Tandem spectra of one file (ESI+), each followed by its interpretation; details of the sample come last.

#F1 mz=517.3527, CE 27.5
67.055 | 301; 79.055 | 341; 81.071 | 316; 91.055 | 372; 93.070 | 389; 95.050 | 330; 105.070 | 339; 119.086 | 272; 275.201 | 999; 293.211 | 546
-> Fragment formulas: 293.211 C18H29O3+, 275.201 C18H27O2+. The ion is C31H49O6+. Estimated probability 0.93.

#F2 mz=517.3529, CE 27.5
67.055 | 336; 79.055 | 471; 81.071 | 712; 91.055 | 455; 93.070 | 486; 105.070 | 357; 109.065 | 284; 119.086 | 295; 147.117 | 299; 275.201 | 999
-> Fragments: 275.201 C18H27O2+, 81.071 C6H9+. The ion is C31H49O6+. Estimated probability 0.93.

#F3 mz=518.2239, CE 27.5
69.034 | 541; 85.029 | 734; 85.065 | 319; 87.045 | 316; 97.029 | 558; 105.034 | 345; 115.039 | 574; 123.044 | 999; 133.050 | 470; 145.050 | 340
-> Fragments: 123.044 C7H7O2+, 115.039 C5H7O3+, 97.029 C5H5O2+, 85.029 C4H5O2+. Ion C23H36NO12+, likely [M+NH4]+ of C23H32O12; structure open. Estimated probability 0.98.

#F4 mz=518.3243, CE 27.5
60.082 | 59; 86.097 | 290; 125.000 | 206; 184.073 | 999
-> Assigned ions: 184.073 C5H15NO4P+, 125.000 C2H6O4P+, 86.097 C5H12N+, 60.082 C3H10N+. lysophosphatidylcholine; LPC 18:3; C26H48NO7P; [M+H]+. Double-bond position and branching are not determined.

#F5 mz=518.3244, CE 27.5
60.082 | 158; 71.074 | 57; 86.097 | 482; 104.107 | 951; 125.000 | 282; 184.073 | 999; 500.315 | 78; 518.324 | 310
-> Assigned ions: 184.073 C5H15NO4P+, 104.107 C5H14NO+. LPC 18:3, C26H48NO7P, [M+H]+; lysophosphatidylcholine by its class-specific fragments. The chain is known only by its carbons and double bonds.

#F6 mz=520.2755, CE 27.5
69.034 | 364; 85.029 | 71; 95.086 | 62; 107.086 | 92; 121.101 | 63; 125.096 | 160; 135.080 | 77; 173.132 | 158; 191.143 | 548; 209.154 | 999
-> Peaks explained: 209.154 C13H21O2+, 191.143 C13H19O+, 125.096 C8H13O+, 69.034 C4H5O+. Ion C24H42NO11+, likely [M+NH4]+ of C24H38O11; structure open. Estimated probability 1.00.
Chance of each structure for C24H38O11 [M+NH4]+: CC1=C(C=CC(C)OC2OC(COC3OCC(O)C(O)C3O)C(O)C(O)C2O)C(C)(C)CC(=O)C1 0.09; CC(=O)C=CC1=C(C)CC(OC2OC(COC3OCC(O)(CO)C3O)C(O)C(O)C2O)CC1(C)C 0.03; not listed 0.88

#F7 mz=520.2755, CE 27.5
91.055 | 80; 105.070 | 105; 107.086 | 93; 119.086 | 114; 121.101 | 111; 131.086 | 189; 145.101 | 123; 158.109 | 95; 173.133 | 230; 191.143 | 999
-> Fragment formulas: 191.143 C13H19O+, 173.133 C13H17+, 145.101 C11H13+, 131.086 C10H11+, 121.101 C9H13+, 119.086 C9H11+. Ion C24H42NO11+, likely [M+NH4]+ of C24H38O11; structure open. Estimated probability 1.00.
Chance of each structure for C24H38O11 [M+NH4]+: CC(=O)C=CC1=C(C)C(OC2OC(COC3OCC(O)C(O)C3O)C(O)C(O)C2O)CCC1(C)C 0.10; not listed 0.90

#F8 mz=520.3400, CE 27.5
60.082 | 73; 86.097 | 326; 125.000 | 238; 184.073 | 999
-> Peaks explained: 184.073 C5H15NO4P+, 125.000 C2H6O4P+, 86.097 C5H12N+, 60.082 C3H10N+. Lipid: LPC 18:2 (C26H50NO7P, [M+H]+). The chain is known only by its carbons and double bonds.

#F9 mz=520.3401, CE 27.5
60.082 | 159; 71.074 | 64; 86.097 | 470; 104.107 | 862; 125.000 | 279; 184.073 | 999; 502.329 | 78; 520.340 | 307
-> Main product ions: 184.073 C5H15NO4P+, 104.107 C5H14NO+, 86.097 C5H12N+. Level 3: LPC 18:2 | C26H50NO7P | [M+H]+.

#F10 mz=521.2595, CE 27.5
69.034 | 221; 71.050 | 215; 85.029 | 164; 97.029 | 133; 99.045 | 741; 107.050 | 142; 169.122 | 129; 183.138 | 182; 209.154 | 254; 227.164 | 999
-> Peaks explained: 227.164 C13H23O3+, 209.154 C13H21O2+, 99.045 C5H7O2+, 69.034 C4H5O+. The ion is C24H41O12+. Estimated probability 1.00.

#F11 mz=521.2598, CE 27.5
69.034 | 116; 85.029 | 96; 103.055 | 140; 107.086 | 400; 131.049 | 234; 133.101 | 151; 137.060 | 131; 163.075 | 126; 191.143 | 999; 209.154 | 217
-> Main product ions: 209.154 C13H21O2+, 191.143 C13H19O+, 131.049 C9H7O+, 107.086 C8H11+. The ion is C24H41O12+. Estimated probability 1.00.

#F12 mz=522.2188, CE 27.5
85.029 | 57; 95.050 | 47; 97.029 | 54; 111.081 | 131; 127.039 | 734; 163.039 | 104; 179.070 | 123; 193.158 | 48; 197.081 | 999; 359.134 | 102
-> Fragment formulas: 359.134 C16H23O9+, 197.081 C10H13O4+, 179.070 C10H11O3+, 163.039 C9H7O3+, 127.039 C6H7O3+, 111.081 C7H11O+. Ion C22H36NO13+, likely [M+NH4]+ of C22H32O13; structure open. Estimated probability 0.97.

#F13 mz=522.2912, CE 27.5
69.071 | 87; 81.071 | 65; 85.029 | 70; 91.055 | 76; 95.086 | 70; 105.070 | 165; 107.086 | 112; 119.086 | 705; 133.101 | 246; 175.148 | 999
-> Peaks explained: 175.148 C13H19+, 133.101 C10H13+, 119.086 C9H11+. Ion C24H44NO11+, likely [M+NH4]+ of C24H40O11; structure open. Estimated probability 0.74.

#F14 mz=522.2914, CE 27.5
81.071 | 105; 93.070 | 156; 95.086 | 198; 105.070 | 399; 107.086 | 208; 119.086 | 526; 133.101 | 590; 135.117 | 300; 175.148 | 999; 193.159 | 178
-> Assigned ions: 175.148 C13H19+, 133.101 C10H13+. Ion C24H44NO11+, likely [M+NH4]+ of C24H40O11; structure open. Estimated probability 0.74.

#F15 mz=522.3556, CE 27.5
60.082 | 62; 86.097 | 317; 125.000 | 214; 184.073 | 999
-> Peaks explained: 184.073 C5H15NO4P+, 86.097 C5H12N+. Lipid: LPC 18:1 (C26H52NO7P, [M+H]+).

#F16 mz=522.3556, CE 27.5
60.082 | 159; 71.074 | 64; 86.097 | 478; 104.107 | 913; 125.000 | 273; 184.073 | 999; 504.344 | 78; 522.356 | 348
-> Main product ions: 184.073 C5H15NO4P+, 125.000 C2H6O4P+, 104.107 C5H14NO+, 86.097 C5H12N+. [M+H]+ of LPC 18:1, C26H52NO7P (rule-based lipid annotation). The chain is known only by its carbons and double bonds.

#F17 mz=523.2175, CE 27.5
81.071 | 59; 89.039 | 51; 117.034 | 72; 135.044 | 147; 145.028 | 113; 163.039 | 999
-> Fragments: 163.039 C9H7O3+, 145.028 C9H5O2+, 135.044 C8H7O2+. The ion is C26H35O11+. Class: Organooxygen compounds. Estimated probability 1.00.

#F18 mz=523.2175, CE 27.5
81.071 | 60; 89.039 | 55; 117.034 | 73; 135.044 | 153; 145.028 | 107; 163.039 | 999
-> Assigned ions: 163.039 C9H7O3+, 135.044 C8H7O2+. The ion is C26H35O11+. Class: Organooxygen compounds. Estimated probability 1.00.

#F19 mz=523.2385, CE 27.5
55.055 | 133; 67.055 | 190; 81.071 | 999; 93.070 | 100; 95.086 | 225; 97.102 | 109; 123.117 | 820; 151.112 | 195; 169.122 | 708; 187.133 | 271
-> Assigned ions: 169.122 C10H17O2+, 123.117 C9H15+, 81.071 C6H9+. Ion formula probably C23H39O13+. Estimated probability 0.79.

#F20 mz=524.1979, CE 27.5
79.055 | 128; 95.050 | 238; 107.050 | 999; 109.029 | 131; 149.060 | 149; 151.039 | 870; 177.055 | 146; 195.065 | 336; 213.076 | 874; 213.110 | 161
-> Ion C21H34NO14+, likely [M+NH4]+ of C21H30O14; structure open. Estimated probability 0.84.

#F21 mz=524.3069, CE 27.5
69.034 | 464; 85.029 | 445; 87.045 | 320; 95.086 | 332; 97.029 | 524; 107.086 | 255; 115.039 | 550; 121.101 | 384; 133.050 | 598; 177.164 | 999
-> Assigned ions: 177.164 C13H21+, 133.050 C5H9O4+. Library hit: C1(O)(CO)COC(OCC2OC(OC3CC(C)C(C=CC(C)O)C(C)(C)C3)C(O)C(O)C2O)C1O; C24H42O11; [M+NH4]+. Regioisomers cannot be ruled out by MS2. Belongs to Prenol lipids.

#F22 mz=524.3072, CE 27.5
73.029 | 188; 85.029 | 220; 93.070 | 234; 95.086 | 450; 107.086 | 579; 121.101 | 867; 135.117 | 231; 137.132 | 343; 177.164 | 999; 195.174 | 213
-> Main product ions: 177.164 C13H21+, 121.101 C9H13+, 107.086 C8H11+, 95.086 C7H11+. Ion C24H46NO11+, likely [M+NH4]+ of C24H42O11; structure open. Class: Prenol lipids. Estimated probability 0.95.

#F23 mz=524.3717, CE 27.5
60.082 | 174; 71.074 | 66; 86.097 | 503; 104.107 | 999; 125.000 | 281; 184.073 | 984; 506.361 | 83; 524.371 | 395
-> Main product ions: 184.073 C5H15NO4P+, 104.107 C5H14NO+, 86.097 C5H12N+. Fragments are those of a lysophosphatidylcholine. Mass fits LPC 18:0, C26H54NO7P, as [M+H]+. The spectrum gives chain length, not branching or attachment site.

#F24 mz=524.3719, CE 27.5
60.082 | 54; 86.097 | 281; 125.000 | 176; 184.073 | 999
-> Peaks explained: 184.073 C5H15NO4P+, 86.097 C5H12N+. [M+H]+ of LPC 18:0, C26H54NO7P (rule-based lipid annotation).

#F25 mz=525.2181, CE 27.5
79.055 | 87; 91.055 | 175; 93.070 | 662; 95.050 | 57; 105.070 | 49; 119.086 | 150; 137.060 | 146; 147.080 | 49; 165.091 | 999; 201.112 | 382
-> Fragment formulas: 165.091 C10H13O2+, 93.070 C7H9+. Ion formula probably C22H37O14+. Estimated probability 0.89.

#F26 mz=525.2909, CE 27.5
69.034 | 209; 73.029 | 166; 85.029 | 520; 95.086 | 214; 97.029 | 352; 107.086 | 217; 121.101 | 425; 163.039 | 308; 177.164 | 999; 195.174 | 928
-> Fragments: 195.174 C13H23O+, 177.164 C13H21+, 121.101 C9H13+, 85.029 C4H5O2+. Ion C24H45O12+, likely [M+H]+ of C24H44O12; structure open. Class: Prenol lipids. Estimated probability 0.93.

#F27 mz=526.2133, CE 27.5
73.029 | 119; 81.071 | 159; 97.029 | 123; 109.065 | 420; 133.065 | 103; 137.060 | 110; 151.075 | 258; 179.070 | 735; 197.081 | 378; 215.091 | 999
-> Assigned ions: 215.091 C10H15O5+, 179.070 C10H11O3+. Ion C21H36NO14+, likely [M+NH4]+ of C21H32O14; structure open. Estimated probability 1.00.

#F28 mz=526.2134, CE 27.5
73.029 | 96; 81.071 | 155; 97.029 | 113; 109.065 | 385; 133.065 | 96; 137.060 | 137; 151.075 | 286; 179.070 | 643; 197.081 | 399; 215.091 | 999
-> Ion C21H36NO14+, likely [M+NH4]+ of C21H32O14; structure open. Estimated probability 1.00.

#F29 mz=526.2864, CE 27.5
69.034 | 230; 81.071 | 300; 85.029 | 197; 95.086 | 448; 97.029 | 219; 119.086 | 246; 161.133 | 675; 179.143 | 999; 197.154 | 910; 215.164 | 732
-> Fragment formulas: 215.164 C12H23O3+, 197.154 C12H21O2+, 179.143 C12H19O+, 161.133 C12H17+, 95.086 C7H11+, 81.071 C6H9+. Ion C23H44NO12+, likely [M+NH4]+ of C23H40O12; structure open. Class: Fatty Acyls. Estimated probability 0.99.

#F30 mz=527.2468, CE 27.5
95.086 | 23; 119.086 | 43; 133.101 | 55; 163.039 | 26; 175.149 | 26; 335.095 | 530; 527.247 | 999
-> Fragments: 335.095 C11H20NaO10+, 133.101 C10H13+, 119.086 C9H11+. Ion C24H40NaO11+, likely [M+Na]+ of C24H40O11; structure open. Estimated probability 0.98.

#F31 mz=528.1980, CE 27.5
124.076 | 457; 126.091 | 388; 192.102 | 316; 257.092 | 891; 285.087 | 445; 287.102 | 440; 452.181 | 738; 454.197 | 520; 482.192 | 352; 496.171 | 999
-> Assigned ions: 496.171 C25H26N3O8+, 257.092 C14H13N2O3+. Ion C26H30N3O9+, likely [M+H]+ of C26H29N3O9; structure open. Estimated probability 0.92.

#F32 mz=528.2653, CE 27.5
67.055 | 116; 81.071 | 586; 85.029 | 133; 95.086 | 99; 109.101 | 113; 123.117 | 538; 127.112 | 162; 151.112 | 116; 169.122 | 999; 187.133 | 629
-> Assigned ions: 187.133 C10H19O3+, 169.122 C10H17O2+, 123.117 C9H15+, 81.071 C6H9+. Ion C22H42NO13+, likely [M+NH4]+ of C22H38O13; structure open. Estimated probability 0.95.

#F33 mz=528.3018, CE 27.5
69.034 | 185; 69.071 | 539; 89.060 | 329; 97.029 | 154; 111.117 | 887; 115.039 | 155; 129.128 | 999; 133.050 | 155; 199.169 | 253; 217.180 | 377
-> Fragment formulas: 217.180 C12H25O3+, 129.128 C8H17O+, 111.117 C8H15+, 69.071 C5H9+. Ion C23H46NO12+, likely [M+NH4]+ of C23H42O12; structure open. Estimated probability 0.95.

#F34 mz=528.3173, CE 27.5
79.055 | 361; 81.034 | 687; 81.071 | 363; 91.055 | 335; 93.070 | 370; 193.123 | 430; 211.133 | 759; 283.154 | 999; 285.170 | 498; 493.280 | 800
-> Assigned ions: 493.280 C27H41O8+, 285.170 C15H25O5+, 283.154 C15H23O5+, 211.133 C12H19O3+, 193.123 C12H17O2+, 81.034 C5H5O+. Ion C27H46NO9+, likely [M+NH4]+ of C27H42O9; structure open. Estimated probability 0.93.

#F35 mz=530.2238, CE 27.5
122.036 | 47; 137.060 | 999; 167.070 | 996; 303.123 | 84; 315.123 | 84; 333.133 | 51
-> Peaks explained: 167.070 C9H11O3+, 137.060 C8H9O2+. Ion C24H36NO12+, likely [M+NH4]+ of C24H32O12; structure open. Estimated probability 0.98.

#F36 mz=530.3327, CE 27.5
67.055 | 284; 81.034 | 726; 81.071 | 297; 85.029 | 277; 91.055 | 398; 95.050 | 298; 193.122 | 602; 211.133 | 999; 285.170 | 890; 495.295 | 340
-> Assigned ions: 285.170 C15H25O5+, 211.133 C12H19O3+, 81.034 C5H5O+. Ion C27H48NO9+, likely [M+NH4]+ of C27H44O9; structure open. Estimated probability 0.97.

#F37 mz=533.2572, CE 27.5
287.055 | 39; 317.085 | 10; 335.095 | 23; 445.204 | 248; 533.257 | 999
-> Assigned ions: 445.204 C19H34NaO10+, 335.095 C11H20NaO10+, 317.085 C11H18NaO9+. Ion C23H42NaO12+, likely [M+Na]+ of C23H42O12; structure open. Estimated probability 0.97.

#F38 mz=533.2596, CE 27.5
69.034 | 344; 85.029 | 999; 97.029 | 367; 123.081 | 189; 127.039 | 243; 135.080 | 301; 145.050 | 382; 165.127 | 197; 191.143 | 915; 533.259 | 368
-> Main product ions: 191.143 C13H19O+, 145.050 C6H9O4+, 85.029 C4H5O2+. The ion is C25H41O12+. Estimated probability 0.98.
